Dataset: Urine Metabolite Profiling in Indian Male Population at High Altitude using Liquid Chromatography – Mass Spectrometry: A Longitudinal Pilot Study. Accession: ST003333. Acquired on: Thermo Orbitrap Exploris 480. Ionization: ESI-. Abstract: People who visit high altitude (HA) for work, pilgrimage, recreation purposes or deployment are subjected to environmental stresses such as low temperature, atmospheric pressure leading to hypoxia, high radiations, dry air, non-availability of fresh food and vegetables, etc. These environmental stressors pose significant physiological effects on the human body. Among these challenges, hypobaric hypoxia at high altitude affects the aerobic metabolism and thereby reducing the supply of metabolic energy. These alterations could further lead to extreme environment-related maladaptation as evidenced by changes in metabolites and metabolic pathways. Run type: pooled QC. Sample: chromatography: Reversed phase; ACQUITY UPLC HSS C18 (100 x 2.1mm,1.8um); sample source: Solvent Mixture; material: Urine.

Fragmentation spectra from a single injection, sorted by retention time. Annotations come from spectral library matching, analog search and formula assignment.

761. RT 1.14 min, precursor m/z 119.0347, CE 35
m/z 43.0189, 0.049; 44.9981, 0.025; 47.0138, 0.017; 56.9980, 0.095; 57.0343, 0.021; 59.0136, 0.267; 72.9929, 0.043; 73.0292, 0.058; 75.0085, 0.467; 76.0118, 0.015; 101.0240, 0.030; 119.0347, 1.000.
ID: Ion formula C4H7O4-; adduct and structure open. Class: Organooxygen compounds.
Peak formulas, by exact mass: 43.0189: C2H3O- loss of C2H4O3 | 44.9981: CHO2- loss of C3H6O2 | 56.9980: C2HO2- loss of C2H6O2 | 57.0343: C3H5O- loss of CH2O3 | 59.0136: C2H3O2- loss of C2H4O2 | 72.9929: C2HO3- loss of C2H6O | 73.0292: C3H5O2- loss of CH2O2 | 75.0085: C2H3O3- loss of C2H4O | 101.0240: C4H5O3- loss of H2O | 119.0347: precursor

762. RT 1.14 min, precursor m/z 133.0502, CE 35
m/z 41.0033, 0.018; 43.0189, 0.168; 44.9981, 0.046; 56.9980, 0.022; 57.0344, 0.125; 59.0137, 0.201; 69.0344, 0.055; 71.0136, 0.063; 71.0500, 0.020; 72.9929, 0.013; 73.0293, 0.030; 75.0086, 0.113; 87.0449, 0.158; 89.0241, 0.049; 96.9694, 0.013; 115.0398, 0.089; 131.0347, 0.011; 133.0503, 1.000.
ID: Level 3: related to the [M-H]- ion of Mevalonate, CC(O)(CCO)CC(=O)O, with -CH2 (-14.0157 Da). 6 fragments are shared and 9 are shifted. Ion C5H9O4-, neutral C5H10O4. Most simply one CH2 fewer (demethylated form or lower homolog), position undetermined. The link is tentative.
Peak formulas, by exact mass: 43.0189: C2H3O- loss of C3H6O3 | 44.9981: CHO2- loss of C4H8O2 | 56.9980: C2HO2- loss of C3H8O2 | 57.0344: C3H5O- loss of C2H4O3 | 59.0137: C2H3O2- loss of C3H6O2 | 69.0344: C4H5O- loss of CH2O2 + H2O | 71.0136: C3H3O2- loss of C2H6O2 | 71.0500: C4H7O- loss of CH2O3 | 72.9929: C2HO3- loss of C3H8O | 73.0293: C3H5O2- loss of C2H4O2 | 75.0086: C2H3O3- loss of C3H6O | 87.0449: C4H7O2- loss of CH2O2 | 115.0398: C5H7O3- loss of H2O | 133.0503: precursor

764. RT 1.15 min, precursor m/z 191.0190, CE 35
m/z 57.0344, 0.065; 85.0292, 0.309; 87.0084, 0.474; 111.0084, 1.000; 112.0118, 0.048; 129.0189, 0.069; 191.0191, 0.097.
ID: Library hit: Citric acid; C6H8O7; [M-H]-; O=C(O)CC(O)(CC(=O)O)C(=O)O. (Carboxylic acids and derivatives).
Peak formulas, by exact mass: 57.0344: C3H5O- loss of C3H2O6 | 85.0292: C4H5O2- loss of C2H2O5 | 87.0084: C3H3O3- loss of C3H4O4 | 111.0084: C5H3O3- loss of CH4O4 | 129.0189: C5H5O4- loss of CH2O3 | 191.0191: precursor

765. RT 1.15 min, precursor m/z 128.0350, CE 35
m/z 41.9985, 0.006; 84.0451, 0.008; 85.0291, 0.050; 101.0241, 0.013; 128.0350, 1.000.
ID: Ion formula C5H6NO3-; adduct and structure open. Possibly formed in the source.
Peak formulas, by exact mass: 41.9985: CNO- loss of C4H6O2 | 84.0451: C4H6NO- loss of CO2 | 85.0291: C4H5O2- loss of HNCO | 101.0241: C4H5O3- loss of HCN | 128.0350: precursor

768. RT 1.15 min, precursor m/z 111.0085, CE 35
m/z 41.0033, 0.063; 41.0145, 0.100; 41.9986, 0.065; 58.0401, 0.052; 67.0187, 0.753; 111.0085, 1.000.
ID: Ion formula C5H3O3-; adduct and structure open. Possibly formed in the source.
Peak formulas, by exact mass: 41.0033: C2HO- loss of C3H2O2 | 67.0187: C4H3O- loss of CO2 | 111.0085: precursor

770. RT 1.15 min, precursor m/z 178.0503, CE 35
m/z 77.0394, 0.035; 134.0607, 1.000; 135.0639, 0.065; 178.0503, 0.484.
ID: Ion formula C9H8NO3-; adduct and structure open.
Peak formulas, by exact mass: 134.0607: C8H8NO- loss of CO2 | 178.0503: precursor

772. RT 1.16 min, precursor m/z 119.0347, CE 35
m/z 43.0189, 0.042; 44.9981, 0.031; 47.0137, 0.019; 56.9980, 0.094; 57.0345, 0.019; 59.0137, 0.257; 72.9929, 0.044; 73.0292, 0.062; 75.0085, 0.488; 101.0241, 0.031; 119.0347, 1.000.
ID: Ion formula C4H7O4-; adduct and structure open. Class: Organooxygen compounds.
Peak formulas, by exact mass: 43.0189: C2H3O- loss of C2H4O3 | 44.9981: CHO2- loss of C3H6O2 | 56.9980: C2HO2- loss of C2H6O2 | 59.0137: C2H3O2- loss of C2H4O2 | 72.9929: C2HO3- loss of C2H6O | 73.0292: C3H5O2- loss of CH2O2 | 75.0085: C2H3O3- loss of C2H4O | 101.0241: C4H5O3- loss of H2O | 119.0347: precursor

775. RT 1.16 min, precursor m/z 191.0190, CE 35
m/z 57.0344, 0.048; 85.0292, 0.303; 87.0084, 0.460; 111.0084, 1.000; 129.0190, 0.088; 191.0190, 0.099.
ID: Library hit: Citric acid; C6H8O7; [M-H]-; O=C(O)CC(O)(CC(=O)O)C(=O)O. Class: Carboxylic acids and derivatives.
Peak formulas, by exact mass: 57.0344: C3H5O- loss of C3H2O6 | 85.0292: C4H5O2- loss of C2H2O5 | 87.0084: C3H3O3- loss of C3H4O4 | 111.0084: C5H3O3- loss of CH4O4 | 129.0190: C5H5O4- loss of CH2O3 | 191.0190: precursor

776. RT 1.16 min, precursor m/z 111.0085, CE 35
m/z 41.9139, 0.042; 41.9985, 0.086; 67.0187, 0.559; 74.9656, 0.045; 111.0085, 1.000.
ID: Ion formula C5H3O3-; adduct and structure open. Possibly formed in the source.
Peak formulas, by exact mass: 67.0187: C4H3O- loss of CO2 | 111.0085: precursor

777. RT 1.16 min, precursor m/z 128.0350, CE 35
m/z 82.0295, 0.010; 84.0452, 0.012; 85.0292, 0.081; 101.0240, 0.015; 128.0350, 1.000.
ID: Ion formula C5H6NO3-; adduct and structure open. Possibly formed in the source.
Peak formulas, by exact mass: 82.0295: C4H4NO- loss of CH2O2 | 84.0452: C4H6NO- loss of CO2 | 85.0292: C4H5O2- loss of HNCO | 101.0240: C4H5O3- loss of HCN | 128.0350: precursor

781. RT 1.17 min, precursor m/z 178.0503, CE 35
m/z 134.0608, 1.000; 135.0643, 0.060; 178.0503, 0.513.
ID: Ion formula C9H8NO3-; adduct and structure open.
Peak formulas, by exact mass: 134.0608: C8H8NO- loss of CO2 | 178.0503: precursor

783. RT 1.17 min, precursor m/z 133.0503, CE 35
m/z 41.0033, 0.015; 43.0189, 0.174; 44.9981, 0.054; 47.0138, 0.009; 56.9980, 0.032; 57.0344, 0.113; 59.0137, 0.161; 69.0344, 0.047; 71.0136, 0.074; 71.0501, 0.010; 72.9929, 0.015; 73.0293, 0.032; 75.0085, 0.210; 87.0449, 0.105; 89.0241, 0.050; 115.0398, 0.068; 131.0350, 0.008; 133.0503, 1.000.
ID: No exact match. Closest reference: Mevalonate, CC(O)(CCO)CC(=O)O ([M-H]- 147.0663), shifted by -14.0157 (-CH2). (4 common, 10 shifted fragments) Formula C5H10O4, [M-H]-. Reads as one CH2 fewer (demethylated form or lower homolog). The scaffold is a hypothesis.
Peak formulas, by exact mass: 43.0189: C2H3O- loss of C3H6O3 | 44.9981: CHO2- loss of C4H8O2 | 56.9980: C2HO2- loss of C3H8O2 | 57.0344: C3H5O- loss of C2H4O3 | 59.0137: C2H3O2- loss of C3H6O2 | 69.0344: C4H5O- loss of CH2O2 + H2O | 71.0136: C3H3O2- loss of C2H6O2 | 71.0501: C4H7O- loss of CH2O3 | 72.9929: C2HO3- loss of C3H8O | 73.0293: C3H5O2- loss of C2H4O2 | 75.0085: C2H3O3- loss of C3H6O | 87.0449: C4H7O2- loss of CH2O2 | 115.0398: C5H7O3- loss of H2O | 133.0503: precursor

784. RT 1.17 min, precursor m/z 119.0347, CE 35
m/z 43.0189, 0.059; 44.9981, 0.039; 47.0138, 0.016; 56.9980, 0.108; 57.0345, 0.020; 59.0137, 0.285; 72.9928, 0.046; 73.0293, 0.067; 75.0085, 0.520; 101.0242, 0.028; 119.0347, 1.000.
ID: Ion formula C4H7O4-; adduct and structure open. Class: Organooxygen compounds.
Peak formulas, by exact mass: 43.0189: C2H3O- loss of C2H4O3 | 44.9981: CHO2- loss of C3H6O2 | 56.9980: C2HO2- loss of C2H6O2 | 59.0137: C2H3O2- loss of C2H4O2 | 72.9928: C2HO3- loss of C2H6O | 73.0293: C3H5O2- loss of CH2O2 | 75.0085: C2H3O3- loss of C2H4O | 101.0242: C4H5O3- loss of H2O | 119.0347: precursor

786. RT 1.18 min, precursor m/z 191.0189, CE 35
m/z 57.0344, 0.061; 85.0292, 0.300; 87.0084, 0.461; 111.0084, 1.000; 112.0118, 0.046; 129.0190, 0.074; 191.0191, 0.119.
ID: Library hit: Citric acid; C6H8O7; [M-H]-; OC(=O)CC(O)(CC(=O)O)C(=O)O. Class: Organic acids and derivatives > Carboxylic acids and derivatives.
Peak formulas, by exact mass: 57.0344: C3H5O- loss of C3H2O6 | 85.0292: C4H5O2- loss of C2H2O5 | 87.0084: C3H3O3- loss of C3H4O4 | 111.0084: C5H3O3- loss of CH4O4 | 129.0190: C5H5O4- loss of CH2O3 | 191.0191: precursor

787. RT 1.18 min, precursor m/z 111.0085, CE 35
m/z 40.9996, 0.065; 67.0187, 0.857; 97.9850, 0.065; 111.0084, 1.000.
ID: Ion formula C5H3O3-; adduct and structure open. Possibly formed in the source.
Peak formulas, by exact mass: 67.0187: C4H3O- loss of CO2 | 111.0084: precursor

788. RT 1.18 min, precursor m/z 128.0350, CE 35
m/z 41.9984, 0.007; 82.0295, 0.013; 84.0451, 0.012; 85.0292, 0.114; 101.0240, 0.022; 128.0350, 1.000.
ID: Ion formula C5H6NO3-; adduct and structure open. Possibly formed in the source.
Peak formulas, by exact mass: 41.9984: CNO- loss of C4H6O2 | 82.0295: C4H4NO- loss of CH2O2 | 84.0451: C4H6NO- loss of CO2 | 85.0292: C4H5O2- loss of HNCO | 101.0240: C4H5O3- loss of HCN | 128.0350: precursor

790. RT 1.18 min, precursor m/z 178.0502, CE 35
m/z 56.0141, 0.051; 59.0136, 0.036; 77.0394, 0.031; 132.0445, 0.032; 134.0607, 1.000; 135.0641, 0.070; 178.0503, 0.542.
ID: Ion formula C9H8NO3-; adduct and structure open.
Peak formulas, by exact mass: 56.0141: C2H2NO- loss of C7H6O2 | 134.0607: C8H8NO- loss of CO2 | 178.0503: precursor

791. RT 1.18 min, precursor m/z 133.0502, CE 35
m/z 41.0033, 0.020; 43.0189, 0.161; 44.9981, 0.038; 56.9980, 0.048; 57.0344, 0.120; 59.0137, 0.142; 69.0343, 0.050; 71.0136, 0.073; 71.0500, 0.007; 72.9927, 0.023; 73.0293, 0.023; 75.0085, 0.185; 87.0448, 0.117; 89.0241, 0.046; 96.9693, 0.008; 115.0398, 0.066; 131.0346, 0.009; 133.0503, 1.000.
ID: Level 3: related to the [M-H]- ion of Mevalonate, CC(O)(CCO)CC(=O)O, with -CH2 (-14.0157 Da). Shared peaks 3, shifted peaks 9. Formula C5H10O4, [M-H]-. Treat the relationship as a lead only.
Peak formulas, by exact mass: 43.0189: C2H3O- loss of C3H6O3 | 44.9981: CHO2- loss of C4H8O2 | 56.9980: C2HO2- loss of C3H8O2 | 57.0344: C3H5O- loss of C2H4O3 | 59.0137: C2H3O2- loss of C3H6O2 | 69.0343: C4H5O- loss of CH2O2 + H2O | 71.0136: C3H3O2- loss of C2H6O2 | 71.0500: C4H7O- loss of CH2O3 | 72.9927: C2HO3- loss of C3H8O | 73.0293: C3H5O2- loss of C2H4O2 | 75.0085: C2H3O3- loss of C3H6O | 87.0448: C4H7O2- loss of CH2O2 | 115.0398: C5H7O3- loss of H2O | 133.0503: precursor

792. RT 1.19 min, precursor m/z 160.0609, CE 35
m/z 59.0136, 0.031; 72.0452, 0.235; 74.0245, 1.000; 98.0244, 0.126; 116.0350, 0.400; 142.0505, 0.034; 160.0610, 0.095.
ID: C6H11NO4, [M-H]-, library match (level 2). SMILES C(=O)(O)C(NC(C)=O)C(C)O.
Peak formulas, by exact mass: 72.0452: C3H6NO- loss of C3H4O3 | 74.0245: C2H4NO2- glycinate | 98.0244: C4H4NO2- loss of C2H6O2 | 116.0350: C4H6NO3- loss of C2H4O | 160.0610: precursor

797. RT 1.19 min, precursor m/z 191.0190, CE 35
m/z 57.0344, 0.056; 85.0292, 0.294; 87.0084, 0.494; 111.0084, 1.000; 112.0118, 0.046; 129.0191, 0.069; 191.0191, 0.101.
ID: Neutral formula C6H8O7 ([M-H]-); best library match Citric acid, SMILES O=C(O)CC(O)(CC(=O)O)C(=O)O. Compound class: Organic acids and derivatives / Carboxylic acids and derivatives.
Peak formulas, by exact mass: 57.0344: C3H5O- loss of C3H2O6 | 85.0292: C4H5O2- loss of C2H2O5 | 87.0084: C3H3O3- loss of C3H4O4 | 111.0084: C5H3O3- loss of CH4O4 | 129.0191: C5H5O4- loss of CH2O3 | 191.0191: precursor

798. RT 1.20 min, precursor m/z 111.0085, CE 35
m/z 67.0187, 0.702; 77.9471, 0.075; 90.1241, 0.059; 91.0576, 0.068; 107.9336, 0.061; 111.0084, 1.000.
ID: Ion formula C5H3O3-; adduct and structure open. Possibly formed in the source.
Peak formulas, by exact mass: 67.0187: C4H3O- loss of CO2 | 111.0084: precursor

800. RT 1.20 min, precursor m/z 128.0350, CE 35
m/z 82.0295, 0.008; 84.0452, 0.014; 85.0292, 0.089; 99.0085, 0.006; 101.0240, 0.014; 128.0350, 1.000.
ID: Ion formula C5H6NO3-; adduct and structure open. Possibly formed in the source.
Peak formulas, by exact mass: 82.0295: C4H4NO- loss of CH2O2 | 84.0452: C4H6NO- loss of CO2 | 85.0292: C4H5O2- loss of HNCO | 99.0085: C4H3O3- loss of CH3N | 101.0240: C4H5O3- loss of HCN | 128.0350: precursor

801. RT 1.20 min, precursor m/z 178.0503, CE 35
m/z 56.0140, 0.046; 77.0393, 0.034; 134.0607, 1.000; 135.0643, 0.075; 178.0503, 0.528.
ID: Ion formula C9H8NO3-; adduct and structure open.
Peak formulas, by exact mass: 56.0140: C2H2NO- loss of C7H6O2 | 134.0607: C8H8NO- loss of CO2 | 178.0503: precursor

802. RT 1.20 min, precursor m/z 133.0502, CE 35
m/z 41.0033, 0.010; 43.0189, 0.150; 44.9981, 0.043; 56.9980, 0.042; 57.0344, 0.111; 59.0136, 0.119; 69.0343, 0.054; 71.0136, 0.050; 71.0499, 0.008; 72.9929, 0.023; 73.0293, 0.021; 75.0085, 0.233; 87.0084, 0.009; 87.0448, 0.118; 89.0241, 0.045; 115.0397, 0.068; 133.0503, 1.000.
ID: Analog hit: Mevalonate | CC(O)(CCO)CC(=O)O | [M-H]- | delta -14.0157 | -CH2. 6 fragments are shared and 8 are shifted. That gives C5H10O4 ([M-H]-). Reads as one CH2 fewer (demethylated form or lower homolog). The formula is firmer than the structure.
Peak formulas, by exact mass: 43.0189: C2H3O- loss of C3H6O3 | 44.9981: CHO2- loss of C4H8O2 | 56.9980: C2HO2- loss of C3H8O2 | 57.0344: C3H5O- loss of C2H4O3 | 59.0136: C2H3O2- loss of C3H6O2 | 69.0343: C4H5O- loss of CH2O2 + H2O | 71.0136: C3H3O2- loss of C2H6O2 | 71.0499: C4H7O- loss of CH2O3 | 72.9929: C2HO3- loss of C3H8O | 73.0293: C3H5O2- loss of C2H4O2 | 75.0085: C2H3O3- loss of C3H6O | 87.0084: C3H3O3- loss of C2H6O | 87.0448: C4H7O2- loss of CH2O2 | 115.0397: C5H7O3- loss of H2O | 133.0503: precursor

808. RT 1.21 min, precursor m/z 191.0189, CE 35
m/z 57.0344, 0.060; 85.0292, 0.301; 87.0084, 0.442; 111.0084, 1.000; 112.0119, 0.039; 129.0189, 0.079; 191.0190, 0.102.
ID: Level 2: Citric acid | C6H8O7 | [M-H]- | C(C(=O)O)C(O)(CC(=O)O)C(=O)O. Class: Organic acids and derivatives > Carboxylic acids and derivatives.
Peak formulas, by exact mass: 57.0344: C3H5O- loss of C3H2O6 | 85.0292: C4H5O2- loss of C2H2O5 | 87.0084: C3H3O3- loss of C3H4O4 | 111.0084: C5H3O3- loss of CH4O4 | 129.0189: C5H5O4- loss of CH2O3 | 191.0190: precursor

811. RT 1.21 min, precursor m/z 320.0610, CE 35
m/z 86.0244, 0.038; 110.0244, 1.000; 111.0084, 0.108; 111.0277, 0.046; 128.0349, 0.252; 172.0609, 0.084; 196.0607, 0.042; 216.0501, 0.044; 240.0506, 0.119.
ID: C11H14NO10-; most likely C11H15NO10 as [M-H]-. No structure assigned. Class: Carboxylic acids and derivatives.
Peak formulas, by exact mass: 110.0244: C5H4NO2- | 111.0084: C5H3O3- | 128.0349: C5H6NO3- loss of C6H8O7 | 172.0609: C7H10NO4- loss of C4H4O6 | 196.0607: C9H10NO4- loss of C2H4O6 | 216.0501: C8H10NO6- loss of C3H4O4 | 240.0506: C10H10NO6- loss of CH4O4
Ranked candidates for C11H15NO10 [M-H]-: 47% O=C(O)CCC(NC(=O)CC(O)(CC(=O)O)C(=O)O)C(=O)O | 30% O=C(O)CCC(NC(=O)C(O)(CC(=O)O)CC(=O)O)C(=O)O | 23% not listed

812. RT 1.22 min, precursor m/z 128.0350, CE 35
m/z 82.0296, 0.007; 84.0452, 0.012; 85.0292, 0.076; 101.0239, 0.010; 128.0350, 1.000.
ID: Ion formula C5H6NO3-; adduct and structure open. Possibly formed in the source.
Peak formulas, by exact mass: 82.0296: C4H4NO- loss of CH2O2 | 84.0452: C4H6NO- loss of CO2 | 85.0292: C4H5O2- loss of HNCO | 101.0239: C4H5O3- loss of HCN | 128.0350: precursor

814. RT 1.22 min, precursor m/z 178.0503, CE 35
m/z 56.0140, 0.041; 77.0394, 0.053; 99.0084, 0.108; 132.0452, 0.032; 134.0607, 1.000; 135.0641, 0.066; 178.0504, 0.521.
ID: Ion formula C9H8NO3-; adduct and structure open.
Peak formulas, by exact mass: 56.0140: C2H2NO- loss of C7H6O2 | 77.0394: C6H5- loss of C3H3NO3 | 99.0084: C4H3O3- loss of C5H5N | 134.0607: C8H8NO- loss of CO2 | 178.0504: precursor

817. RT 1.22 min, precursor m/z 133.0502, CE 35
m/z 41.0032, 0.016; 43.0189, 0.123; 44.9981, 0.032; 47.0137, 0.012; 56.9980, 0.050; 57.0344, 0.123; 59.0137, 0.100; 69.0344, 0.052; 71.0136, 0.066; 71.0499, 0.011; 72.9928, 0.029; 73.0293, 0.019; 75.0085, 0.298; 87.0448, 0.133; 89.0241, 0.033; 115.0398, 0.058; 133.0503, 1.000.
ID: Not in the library, but it fragments like Threonic acid (O=C(O)C(O)C(O)CO) offset by -1.9793 = +CH2 -O. (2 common, 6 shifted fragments) That gives C5H10O4 ([M-H]-). The formula is firmer than the structure.
Peak formulas, by exact mass: 41.0032: C2HO- loss of C3H8O3 | 43.0189: C2H3O- loss of C3H6O3 | 44.9981: CHO2- loss of C4H8O2 | 56.9980: C2HO2- loss of C3H8O2 | 57.0344: C3H5O- loss of C2H4O3 | 59.0137: C2H3O2- loss of C3H6O2 | 69.0344: C4H5O- loss of CH2O2 + H2O | 71.0136: C3H3O2- loss of C2H6O2 | 72.9928: C2HO3- loss of C3H8O | 73.0293: C3H5O2- loss of C2H4O2 | 75.0085: C2H3O3- loss of C3H6O | 87.0448: C4H7O2- loss of CH2O2 | 89.0241: C3H5O3- loss of C2H4O | 115.0398: C5H7O3- loss of H2O | 133.0503: precursor
